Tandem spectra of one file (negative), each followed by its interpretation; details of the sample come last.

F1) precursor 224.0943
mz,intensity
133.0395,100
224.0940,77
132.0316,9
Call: Composition C12H10N5-; not identified further. Class: Imidazopyrimidines. CE 27.5.
Peak assignments: 133.0395 C5H3N5-•; 224.0940 precursor

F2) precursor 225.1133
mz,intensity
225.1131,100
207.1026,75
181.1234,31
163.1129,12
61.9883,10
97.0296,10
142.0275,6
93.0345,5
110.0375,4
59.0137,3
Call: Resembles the [M-H]- spectrum of 5-(4-methyl-5-oxo-2H-furan-3-yl)pentanoic acid (CC1=C(CCCCC(=O)O)COC1=O, m/z 197.0819); the precursor differs by +C2H4. Ion C12H17O4-, neutral C12H18O4. The link is tentative. CE 27.5.
Peak assignments: 59.0137 C2H3O2-; 97.0296 C5H5O2-; 163.1129 C11H15O- (CH2O3 lost); 181.1234 C11H17O2- (CO2 lost); 207.1026 C12H15O3- (H2O lost); 225.1131 precursor

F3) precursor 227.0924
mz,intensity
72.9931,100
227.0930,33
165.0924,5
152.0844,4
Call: Ion C11H15O5-, likely [M-H]- of C11H16O5; structure open. CE 27.5.
Peak assignments: 72.9931 C2HO3-; 165.0924 C10H13O2- (CH2O3 lost); 227.0930 precursor
Structure candidates for C11H16O5 [M-H]-, most likely first: CC1=CC(=O)CC(C)(C)C1(O)C(O)C(=O)O (in silico) (0.15); not listed (0.85)

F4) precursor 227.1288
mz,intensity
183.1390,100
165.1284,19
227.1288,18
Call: Composition C12H19O4-; not identified further. CE 27.5.
Peak assignments: 165.1284 C11H17O- (CH2O3 lost); 183.1390 C11H19O2- (CO2 lost); 227.1288 precursor

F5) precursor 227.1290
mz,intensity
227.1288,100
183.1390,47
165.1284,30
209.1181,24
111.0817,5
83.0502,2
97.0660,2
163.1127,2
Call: Composition C12H19O4-; not identified further. Class: Fatty Acyls. CE 27.5.
Peak assignments: 83.0502 C5H7O-; 97.0660 C6H9O-; 111.0817 C7H11O-; 163.1127 C11H15O- (CH2O2 + H2O lost); 165.1284 C11H17O- (CH2O3 lost); 183.1390 C11H19O2- (CO2 lost); 209.1181 C12H17O3- (H2O lost); 227.1288 precursor

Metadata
Source given for the study: Tamarindus indica
Mass spectrometer: Q Exactive
Title: Reference metabolome of Tamarindus indica, several tissues, redundant spectra removed
